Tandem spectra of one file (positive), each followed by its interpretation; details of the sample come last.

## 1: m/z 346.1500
72.0814 3
84.0815 6
85.0294 8 C4H5O2+
86.0972 3
97.0291 4
102.0920 19
107.0497 50 C7H7O+
108.0529 5
121.0649 4 C8H9O+
123.0445 4
123.1171 3
127.0393 3
137.0605 3
138.0923 6
149.0604 11 C9H9O2+
153.0548 4 C8H9O3+
166.0865 11 C9H12NO2+
167.0707 100 C9H11O3+
168.0773 24
169.0814 3
184.0972 3
227.1395 3
What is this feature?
Ion formula C15H24NO8+; adduct and structure open. RT = 5.5 min

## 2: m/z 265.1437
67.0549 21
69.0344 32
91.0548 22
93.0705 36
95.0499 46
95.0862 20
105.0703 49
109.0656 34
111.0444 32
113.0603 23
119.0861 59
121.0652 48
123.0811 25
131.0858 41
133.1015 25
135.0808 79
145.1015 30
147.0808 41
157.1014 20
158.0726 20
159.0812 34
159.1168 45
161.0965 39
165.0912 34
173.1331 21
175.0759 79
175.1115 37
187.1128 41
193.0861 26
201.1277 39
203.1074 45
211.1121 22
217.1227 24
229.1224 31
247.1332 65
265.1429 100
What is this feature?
No annotation. RT = 5.5 min

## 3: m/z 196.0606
65.0394 2
79.0550 3
80.0502 4 C5H6N+
81.0706 2
87.0448 2
92.0503 3
95.0864 2
105.0706 3
108.0452 3
109.0654 3
110.0606 29 C6H8NO+ loss of C3H2O3
111.0446 7 C6H7O2+ loss of C3H3NO2
111.0634 2
121.0653 8 C8H9O+ loss of CHNO3
121.0765 3
123.0812 4
123.0919 3
126.0556 2
136.0397 100 C7H6NO2+ loss of C2H4O2
136.0754 4
137.0432 13
137.0601 6 C8H9O2+ loss of CHNO2
137.0711 3
150.0550 2
150.0914 5
151.0758 7
154.0502 91 C7H8NO3+ loss of C2H2O
155.0538 11
161.1078 3
168.1022 2
178.0502 15 C9H8NO3+ loss of H2O
178.0851 5
179.0536 3
179.0704 4
179.1193 7
196.0610 13 C9H10NO4+ (precursor)
Which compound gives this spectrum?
Likely formula C9H9NO4 ([M+H]+, ion C9H10NO4+). RT = 5.5 min.
Ranked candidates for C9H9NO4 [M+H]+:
- 0.16 3-Acetamido-4-hydroxybenzoic acid, CC(=O)Nc1cc(C(=O)O)ccc1O
- 0.04 4-acetamido-3-hydroxybenzoic acid, CC(=O)Nc1ccc(C(=O)O)cc1O
- 0.80 other

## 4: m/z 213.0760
65.0394 2
70.0659 10
79.0549 6 C6H7+
81.0705 2
88.0761 3
95.0498 7 C6H7O+
107.0496 68 C7H7O+
108.0529 7
108.0811 4
122.0966 2
123.0444 13 C7H7O2+ loss of C3H6O3
124.0757 3
125.0237 3
125.0602 2
135.0444 22 C8H7O2+ loss of C2H6O3
136.0479 3
137.0602 2
140.0470 100 C7H8O3+•
140.1071 2
141.0501 10
149.0963 2
150.0916 11
151.0397 2
154.0865 3
155.0704 78 C8H11O3+ loss of C2H2O2
156.0740 10
163.0392 67 C9H7O3+ loss of CH6O2
164.0426 11
167.0341 5 C8H7O4+ loss of C2H6O
167.0705 25 C9H11O3+ loss of CH2O2
168.0758 3
168.1022 34
173.0814 8
195.0656 11 C10H11O4+ loss of H2O
196.0970 33
213.0764 17 C10H13O5+ (precursor)
Identity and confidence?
C10H13O5+ fits the precursor and fragments; [M+H]+ of C10H12O5. Structure not assigned. RT = 5.6 min

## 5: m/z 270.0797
69.0343 7 C4H5O+
71.0500 7 C4H7O+
71.9910 10 C2H2NS+
73.0291 13 C3H5O2+
79.0550 7 C6H7+
81.0341 10 C5H5O+
81.0706 10 C6H9+
85.0290 9 C4H5O2+
88.0764 9 C4H10NO+
93.0705 7 C7H9+
105.0704 28 C8H9+
107.0497 33 C7H7O+
108.0450 19 C6H6NO+
109.0654 19 C7H9O+
117.9962 31 C3H4NO2S+
121.0652 9 C8H9O+
123.0444 12 C7H7O2+
125.0601 18 C7H9O2+
126.0553 7 C6H8NO2+
127.0395 7 C6H7O3+
137.0600 50 C8H9O2+
151.0393 36 C8H7O3+
151.0754 10 C9H11O2+
152.0834 100 C9H12O2+•
153.0864 14
164.0530 10 C9H10NS+
165.1028 23
169.0320 7 C8H9O2S+
179.0702 12 C10H11O3+ loss of C2H5NOS
183.0480 14 C9H11O2S+ loss of C3H5NO2
192.0481 63 C10H10NOS+ loss of C2H6O3
193.0518 13
197.0808 7 C10H13O4+ loss of C2H3NS
224.0736 8
235.1329 7
252.0877 16
What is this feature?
Likely formula C12H15NO4S ([M+H]+, ion C12H16NO4S+). RT = 5.6 min

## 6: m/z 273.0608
67.0549 15 C5H7+
70.0658 16
72.0814 14
81.0341 13 C5H5O+
81.0704 16 C6H9+
83.0496 14 C5H7O+
85.0289 16 C4H5O2+
93.0704 13 C7H9+
95.0496 13 C6H7O+
95.0861 19 C7H11+
97.0290 13 C5H5O2+
101.0239 11 C4H5O3+
107.0497 29 C7H7O+
109.0650 10 C7H9O+
109.1015 10
111.0446 22 C6H7O2+
127.0390 15 C6H7O3+
129.0547 15 C6H9O3+
137.0597 13 C8H9O2+
139.0392 36 C7H7O3+
157.0499 100 C7H9O4+
158.0533 12
165.0548 10 C9H9O3+
167.0345 39 C8H7O4+
167.0701 9 C9H11O3+
167.0820 14
183.0653 26 C9H11O4+ loss of C2H2O4
185.0449 66 C8H9O5+ loss of C3H4O3
195.1387 12
199.0609 22 C9H11O5+ loss of C2H2O3
215.0381 19
219.1375 9
227.0552 39 C10H11O6+ loss of CH2O2
232.0643 12
237.1484 17
255.1589 10
Which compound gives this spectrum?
Formula only (level 4): ion C11H13O8+; adduct uncertain. RT = 5.5 min

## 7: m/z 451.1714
70.0657 21 C4H8N+
81.0341 5 C5H5O+
84.0815 13 C5H10N+
85.0290 7 C4H5O2+
86.0970 7 C5H12N+
97.0290 12 C5H5O2+
107.0497 25 C7H7O+
108.0527 4
109.0287 15 C6H5O2+
120.0805 3 C8H10N+
122.0605 3 C7H8NO+
123.0443 4 C7H7O2+
127.0393 12 C6H7O3+
130.0504 5 C5H8NO3+
136.0756 5 C8H10NO+
137.0596 7 C8H9O2+
145.0497 5 C6H9O4+
147.0758 3
150.0539 3
156.1379 3
184.0752 5
187.0598 5
187.1089 4 C8H15N2O3+
196.0760 19 C13H10NO+
219.1747 3 C15H23O+
224.0710 28 C14H10NO2+
225.1028 69 C14H13N2O+
226.1058 13
253.0975 13 C15H13N2O2+
333.9525 3
336.0213 3
405.1672 32 C20H25N2O7+ loss of CH2O2
406.1711 3
433.1594 6
434.1492 4
451.1719 100 C21H27N2O9+ (precursor)
Best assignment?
Best ion formula, uncertain: C21H27N2O9+. RT = 5.5 min

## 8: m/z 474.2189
61.0291 6 C2H5O2+
69.0343 28 C4H5O+
69.0705 2
70.0660 16
72.0816 10
73.0292 4
73.0653 5 C4H9O+
81.0343 23 C5H5O+
84.0814 5
85.0291 100 C4H5O2+
86.0323 6
86.0970 9
87.0812 8 C5H11O+
91.0397 4
97.0291 31 C5H5O2+
99.0449 10 C5H7O2+
109.0290 42 C6H5O2+
110.0713 2
127.0395 44 C6H7O3+
129.1028 3
133.0859 6 C6H13O3+
137.0596 4 C8H9O2+
145.0499 77 C6H9O4+
146.0529 2
154.0865 5 C8H12NO2+
155.1179 2
163.0605 14 C6H11O5+
173.0928 11
187.0605 39 C8H11O5+
205.0712 89 C8H13O6+
206.0736 9
225.1024 2
244.1297 4
277.1286 4 C12H21O7+
295.1394 16 C12H23O8+
367.1231 8
Identity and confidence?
Likely formula C18H32O13 ([M+NH4]+, ion C18H36NO13+). Class: Organooxygen compounds. RT = 5.5 min

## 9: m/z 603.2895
83.0611 2
84.0814 4
86.0971 2
87.0559 6 C3H7N2O+
107.0498 15 C7H7O+
110.0718 100 C5H8N3+
111.0753 4
138.0664 3
156.0771 6 C6H10N3O2+
184.0727 3
189.0772 3
190.0612 4
195.0411 3
207.0883 4
212.0668 2
217.0725 4
218.0563 3
223.1558 4
234.0979 4
235.0828 6
251.1502 6 C11H23O6+
262.0948 3
269.1614 15
270.1642 2
304.1036 5 C12H18NO8+
321.1310 4
331.1156 3
348.1435 3
349.1215 6
366.1501 4
462.2098 2
479.2370 2
480.2210 6 C20H30N7O7+
497.2478 71 C20H33N8O7+
498.2506 18
603.2897 25 C27H39N8O8+ (precursor)
What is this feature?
Likely formula C27H38N8O8 ([M+H]+, ion C27H39N8O8+). RT = 5.4 min

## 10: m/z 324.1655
55.0186 4 C3H3O+
57.0342 4 C3H5O+
60.0452 5
61.0292 7 C2H5O2+
69.0343 16 C4H5O+
70.0658 5
71.0499 4 C4H7O+
73.0290 6 C3H5O2+
81.0342 8 C5H5O+
81.0708 9 C6H9+
84.0813 7
85.0291 95 C4H5O2+
85.0653 2
86.0608 8
87.0446 7 C4H7O2+
91.0396 10 C3H7O3+
97.0290 18 C5H5O2+
99.0445 5 C5H7O2+
99.0809 7 C6H11O+
107.0498 13 C7H7O+
109.0289 8 C6H5O2+
109.0654 21 C7H9O+
127.0394 38 C6H7O3+
127.0758 38 C7H11O2+
128.0790 4
132.0657 5
137.0599 5 C8H9O2+
139.0864 2
145.0498 41 C6H9O4+
145.0862 100 C7H13O3+
146.0895 7
162.0908 3
163.0604 56 C6H11O5+
218.0445 2
265.0822 4
307.1357 7
What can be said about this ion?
Likely formula C13H22O8 ([M+NH4]+, ion C13H26NO8+). RT = 5.4 min

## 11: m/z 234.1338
55.0551 2 C4H7+
59.0501 2 C3H7O+
70.0295 3 C3H4NO+
71.0862 3 C5H11+
72.0451 8 C3H6NO+
73.0292 2 C3H5O2+
79.0549 2 C6H7+
81.0343 2
81.0706 14 C6H9+
83.0862 4 C6H11+
90.0556 100 C3H8NO2+
91.0592 4
95.0611 5
98.0243 7 C4H4NO2+
99.0811 9 C6H11O+
109.0653 19 C7H9O+
110.0689 2
116.0347 13 C4H6NO3+
117.0915 3 C6H13O2+
127.0760 2 C7H11O2+
138.0917 15 C8H12NO+ loss of C2H8O4
156.1023 3 C8H14NO2+ loss of C2H6O3
190.1342 6
198.1129 26 C10H16NO3+ loss of 2 H2O
199.1160 4
216.1236 20 C10H18NO4+ loss of H2O
217.1272 3
234.1348 32 C10H20NO5+ (precursor)
Which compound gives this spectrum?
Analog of pantothenic acid (CC(C)(CO)C(O)C(=O)NCCC(=O)O); mass difference +14.0157, +CH2. That gives C10H19NO5 ([M+H]+). The scaffold is a hypothesis. RT = 5.5 min

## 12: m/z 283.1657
70.0659 15 C4H8N+
72.0816 34 C4H10N+
87.0448 13 C4H7O2+
89.0604 59
93.0703 6 C7H9+
98.0607 23 C5H8NO+
99.0644 10
105.0705 27 C8H9+
107.0497 12 C7H7O+
114.9619 51
116.0711 36 C5H10NO2+
117.0745 17
120.0812 100 C8H10N+
121.0845 8
122.0970 7 C8H12N+
123.0445 20 C7H7O2+
133.0863 22
134.0965 7 C9H12N+
136.0759 7 C8H10NO+
138.0918 46 C8H12NO+
148.0762 33 C9H10NO+
166.0866 9 C9H12NO2+
171.0242 10
177.1125 7
219.1499 32 C13H19N2O+ loss of CH2O2 + H2O
220.0972 7 C12H14NO3+ loss of C2H9NO
237.1602 100 C13H21N2O2+ loss of CH2O2
238.1633 17
247.1447 29 C14H19N2O2+ loss of 2 H2O
248.1283 7 C14H18NO3+ loss of H2O + NH3
265.1197 7
265.1552 68 C14H21N2O3+ loss of H2O
266.1050 16
266.1365 35
266.1595 6
283.1683 30 C14H23N2O4+ (precursor)
What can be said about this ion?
Likely formula C14H22N2O4 ([M+H]+, ion C14H23N2O4+). Class: Carboxylic acids and derivatives. RT = 5.4 min

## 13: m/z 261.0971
57.0343 6 C3H5O+
70.0657 3
81.0342 4
83.0862 4
84.0449 5
85.0291 100 C4H5O2+
86.0323 5
86.0970 6
87.0445 6 C4H7O2+
95.0135 6 C5H3O2+
99.0447 6 C5H7O2+
103.0394 6 C4H7O3+
106.0503 4
107.0498 10 C7H7O+
113.0238 17 C5H5O3+
115.0394 22 C5H7O3+
121.0650 7 C8H9O+
123.0079 7
127.0391 6 C6H7O3+
130.0507 7
141.0189 4
141.1025 4
145.0500 11 C6H9O4+
148.0396 32
149.0236 6 C8H5O3+
155.0341 5 C7H7O4+
156.0772 5
159.0656 16 C7H11O4+
188.0708 4
197.1289 25
229.0711 9 C10H13O6+ loss of CH4O
234.0762 4
234.1244 6
244.1171 4
245.0927 4
261.0955 15 C11H17O7+ (precursor)
Identity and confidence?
Ion formula C11H17O7+; adduct and structure open. RT = 5.6 min

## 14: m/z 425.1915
68.0502 4
69.0343 7 C4H5O+
70.0659 26 C4H8N+
81.0342 6 C5H5O+
85.0291 19 C4H5O2+
86.0607 6 C4H8NO+
86.0971 5 C5H12N+
97.0291 8 C5H5O2+
109.0289 7 C6H5O2+
114.0555 12 C5H8NO2+
116.0711 5 C5H10NO2+
118.0656 6 C8H8N+
127.0394 8 C6H7O3+
130.0655 6 C9H8N+
132.0656 31 C5H10NO3+
132.0809 74 C9H10N+
133.0847 8
144.0811 10 C10H10N+
146.0603 44 C9H8NO+
147.0634 5
164.1071 4
170.0603 3
187.0602 4 C8H11O5+
188.0710 96 C11H10NO2+
189.0745 11
213.1236 22 C10H17N2O3+
217.1343 5 C13H17N2O+
230.1390 5 C11H20NO4+
247.0825 4
263.1396 100 C14H19N2O3+
264.1432 16
341.1535 5
371.1642 3
389.1743 8
407.1845 6
425.1932 63 C20H29N2O8+ (precursor)
What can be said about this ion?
Likely formula C20H28N2O8 ([M+H]+, ion C20H29N2O8+). RT = 5.5 min.
Ranked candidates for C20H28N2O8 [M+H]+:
- 0.08 CC(CNC(Cc1c[nH]c2ccccc12)C(=O)O)OC1OC(CO)C(O)C(O)C1O (in silico)
- 0.05 CC(COC1OC(CO)C(O)C(O)C1O)NC(Cc1c[nH]c2ccccc12)C(=O)O (in silico)
- 0.87 other

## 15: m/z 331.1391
69.0343 4 C4H5O+
81.0342 2 C5H5O+
85.0291 14 C4H5O2+
97.0290 4 C5H5O2+
125.0601 22
127.0395 4 C6H7O3+
151.0757 8 C9H11O2+
169.0862 100 C9H13O3+
170.0896 12
173.0448 6
331.1390 20 C15H23O8+ (precursor)
What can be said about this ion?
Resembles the [M+H]+ spectrum of 2-methyl-3-[(2S,3R,4S,5S,6R)-3,4,5-trihydroxy-6-(hydroxymethyl)oxan-2-yl]oxypyran-4-one (Cc1occc(=O)c1OC1OC(CO)C(O)C(O)C1O, m/z 289.0918); the precursor differs by +C3H6. So [M+H]+ of C15H22O8. Treat the relationship as a lead only. RT = 5.4 min

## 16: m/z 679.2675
81.0341 2
84.0450 14 C4H6NO+
85.0290 4
96.0450 9
97.0292 2
98.0607 8 C5H8NO+
109.0293 4
116.0712 4 C5H10NO2+
126.0554 33 C6H8NO2+
127.0394 5
138.0553 100 C7H8NO2+
139.0590 8
144.0660 21 C6H10NO3+
148.0606 13 C5H10NO4+
168.0657 21 C8H10NO3+
186.0762 20 C8H12NO4+
187.0606 5
204.0870 34 C8H14NO5+
205.0910 4
291.1196 6 C11H19N2O7+
301.1403 5 C13H21N2O6+
329.1351 26 C14H21N2O7+
330.1387 5
476.1893 22
477.1900 7
532.2099 2
What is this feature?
Formula C27H42N4O16, ion [M+H]+. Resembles (NAG)(anNAM)-Ae (CC(=O)NC1C(OC2C3COC(O3)C(NC(C)=O)C2OC(C)C(=O)NC(C)C(=O)NC(CCC(=O)O)C(=O)O)OC(CO)C(O)C1O) but not peak for peak; possibly an isomer. RT = 5.5 min

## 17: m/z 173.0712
67.0548 1
69.0341 1
70.0660 2
71.0498 1
73.0656 1
81.0342 2 C5H5O+ loss of C5H4N2
84.0450 1
85.0289 1
85.0655 1
86.0606 1
87.0448 2
95.0609 2
99.0445 1
101.0237 1
105.0579 5 C7H7N+•
110.0604 2
111.0443 1
114.0552 1
127.0949 1
128.0708 2
129.0566 1
131.0860 2
132.0447 1
133.0526 27 C8H7NO+•
134.0562 3
145.1017 1
146.0605 2 C9H8NO+ loss of HCN
146.0811 2
155.0606 16 C10H7N2+ loss of H2O
155.0898 1
156.0684 22 C10H8N2+•
156.1024 1
157.0719 3
158.1095 2
161.0473 5
173.0713 100 C10H9N2O+ (precursor)
Annotation?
Likely formula C10H8N2O ([M+H]+, ion C10H9N2O+). RT = 5.5 min

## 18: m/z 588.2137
61.0292 3
69.0342 24 C4H5O+
70.0659 5
72.0816 8
81.0342 19 C5H5O+
84.0450 4
84.0813 10
85.0291 63 C4H5O2+
86.0323 3
86.0608 3
86.0970 10
97.0291 30 C5H5O2+
99.0446 14 C5H7O2+
109.0289 73 C6H5O2+
110.0326 3
110.0718 2
115.0876 2
127.0395 59 C6H7O3+
129.1027 11
145.0497 16 C6H9O4+
154.0860 3
156.0770 3
169.0500 5 C8H9O4+
187.0605 100 C8H11O5+
188.0642 9
199.0164 2
205.0706 82 C8H13O6+
206.0753 6
247.0821 42 C10H15O7+
248.0845 4
300.2416 2
323.1154 3
349.1144 9 C14H21O10+
391.1241 5 C16H23O11+
441.0969 10
459.1052 14
Annotation?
Likely formula C22H34O17 ([M+NH4]+, ion C22H38NO17+). RT = 5.5 min

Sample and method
Species: Cyrtopodium glutiniferum
Mass spectrometer: Q Exactive Plus
Study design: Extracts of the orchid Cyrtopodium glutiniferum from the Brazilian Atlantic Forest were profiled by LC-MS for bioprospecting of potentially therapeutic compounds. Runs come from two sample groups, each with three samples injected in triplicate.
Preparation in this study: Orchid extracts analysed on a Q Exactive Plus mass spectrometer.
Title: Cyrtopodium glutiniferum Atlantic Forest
